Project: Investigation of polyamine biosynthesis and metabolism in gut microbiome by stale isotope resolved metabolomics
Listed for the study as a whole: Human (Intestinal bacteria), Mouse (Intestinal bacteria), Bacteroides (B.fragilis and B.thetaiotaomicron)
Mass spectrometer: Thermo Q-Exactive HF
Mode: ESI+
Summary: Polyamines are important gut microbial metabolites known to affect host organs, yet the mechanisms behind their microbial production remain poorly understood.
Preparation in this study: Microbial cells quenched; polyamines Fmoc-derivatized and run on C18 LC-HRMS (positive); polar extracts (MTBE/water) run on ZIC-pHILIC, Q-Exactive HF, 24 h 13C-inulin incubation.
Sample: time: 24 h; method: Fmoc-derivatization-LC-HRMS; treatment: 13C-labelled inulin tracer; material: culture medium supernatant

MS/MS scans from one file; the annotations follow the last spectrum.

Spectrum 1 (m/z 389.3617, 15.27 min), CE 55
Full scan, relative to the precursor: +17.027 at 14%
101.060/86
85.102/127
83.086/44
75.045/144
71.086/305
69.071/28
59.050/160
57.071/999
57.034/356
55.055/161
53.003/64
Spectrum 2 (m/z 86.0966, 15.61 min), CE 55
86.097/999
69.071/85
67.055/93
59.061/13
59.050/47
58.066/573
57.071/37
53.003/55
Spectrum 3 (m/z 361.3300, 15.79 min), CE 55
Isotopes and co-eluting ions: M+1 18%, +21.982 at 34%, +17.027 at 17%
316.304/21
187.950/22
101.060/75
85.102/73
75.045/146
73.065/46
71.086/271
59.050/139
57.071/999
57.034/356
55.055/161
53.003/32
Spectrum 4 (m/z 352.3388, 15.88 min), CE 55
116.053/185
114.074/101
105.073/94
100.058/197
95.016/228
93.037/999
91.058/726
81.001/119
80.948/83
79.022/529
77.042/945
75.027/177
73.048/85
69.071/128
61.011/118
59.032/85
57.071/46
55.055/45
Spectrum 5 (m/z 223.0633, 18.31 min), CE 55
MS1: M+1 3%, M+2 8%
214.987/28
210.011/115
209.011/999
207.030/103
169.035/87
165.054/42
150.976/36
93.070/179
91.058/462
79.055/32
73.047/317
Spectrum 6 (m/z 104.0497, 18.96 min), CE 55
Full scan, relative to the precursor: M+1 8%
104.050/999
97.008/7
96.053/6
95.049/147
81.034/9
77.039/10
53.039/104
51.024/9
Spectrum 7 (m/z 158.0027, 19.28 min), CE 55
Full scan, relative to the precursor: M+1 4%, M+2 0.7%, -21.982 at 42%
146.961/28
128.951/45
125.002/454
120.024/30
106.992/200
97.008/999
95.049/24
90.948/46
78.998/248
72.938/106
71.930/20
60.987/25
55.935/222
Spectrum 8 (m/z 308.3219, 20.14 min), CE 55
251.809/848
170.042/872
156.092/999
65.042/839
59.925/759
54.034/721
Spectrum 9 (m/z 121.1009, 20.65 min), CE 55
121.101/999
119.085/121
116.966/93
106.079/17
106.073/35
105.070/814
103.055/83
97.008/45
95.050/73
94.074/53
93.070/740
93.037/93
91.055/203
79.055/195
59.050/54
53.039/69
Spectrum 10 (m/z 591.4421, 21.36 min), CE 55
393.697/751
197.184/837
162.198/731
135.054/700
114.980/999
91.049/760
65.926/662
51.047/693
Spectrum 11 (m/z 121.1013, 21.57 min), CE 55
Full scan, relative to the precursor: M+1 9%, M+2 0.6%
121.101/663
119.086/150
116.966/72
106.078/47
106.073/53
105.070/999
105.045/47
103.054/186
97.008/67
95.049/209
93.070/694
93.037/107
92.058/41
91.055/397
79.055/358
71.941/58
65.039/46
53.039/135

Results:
1 (389.3617): Likely formula C23H48O4 ([M+H]+, ion C23H49O4+). Class: Glycerolipids.
Ranked candidates for C23H48O4 [M+H]+: CCCCCCCCCCCCCCCCCCOCC(O)COCCO (in silico): 0.08; 3-(2-octadecoxyethoxy)propane-1,2-diol, CCCCCCCCCCCCCCCCCCOCCOCC(O)CO: 0.06; CC(C)CCCCCCCCCCCCCCCOCC(O)COCCO (in silico): 0.04; not listed: 0.82
Peak assignments: 53.003 = C3HO+; 55.055 = C4H7+; 57.034 = C3H5O+; 57.071 = C4H9+; 59.050 = C3H7O+; 71.086 = C5H11+; 75.045 = C3H7O2+; 83.086 = C6H11+; 85.102 = C6H13+; 101.060 = C5H9O2+
2 (86.0966): Ion formula C5H12N+; adduct and structure open. May be an in-source fragment.
Peak assignments: 57.071 = C4H9+ loss of CH3N; 58.066 = C3H8N+ loss of C2H4; 69.071 = C5H9+ loss of NH3; 86.097 = C5H12N+ (precursor)
3 (361.3300): Likely formula C21H44O4 ([M+H]+, ion C21H45O4+).
Ranked candidates for C21H44O4 [M+H]+: 1-hexadecoxy-3-(2-hydroxyethoxy)propan-2-ol, CCCCCCCCCCCCCCCCOCC(O)COCCO: 0.44; 3-(2-hexadecoxyethoxy)propane-1,2-diol, CCCCCCCCCCCCCCCCOCCOCC(O)CO: 0.06; CCCCCCCCCCCCCCCCOCC(CO)OCCO (in silico): 0.03; not listed: 0.47
Peak assignments: 55.055 = C4H7+; 57.034 = C3H5O+; 57.071 = C4H9+; 59.050 = C3H7O+; 71.086 = C5H11+; 73.065 = C4H9O+; 75.045 = C3H7O2+; 85.102 = C6H13+; 101.060 = C5H9O2+
4 (352.3388): Unassigned.
5 (223.0633): No annotation.
6 (104.0497): Not annotated.
7 (158.0027): Unassigned.
8 (308.3219): No annotation.
9 (121.1009): Ion formula C9H13+; adduct and structure open.
Peak assignments: 53.039 = C4H5+ loss of C5H8; 79.055 = C6H7+ loss of C3H6; 91.055 = C7H7+ loss of C2H6; 93.070 = C7H9+ loss of C2H4; 105.070 = C8H9+ loss of CH4; 121.101 = C9H13+ (precursor)
10 (591.4421): No annotation.
11 (121.1013): Ion formula C9H13+; adduct and structure open. Class: Benzene and substituted derivatives.
Peak assignments: 53.039 = C4H5+ loss of C5H8; 65.039 = C5H5+ loss of C4H8; 79.055 = C6H7+ loss of C3H6; 91.055 = C7H7+ loss of C2H6; 93.070 = C7H9+ loss of C2H4; 105.070 = C8H9+ loss of CH4; 121.101 = C9H13+ (precursor)
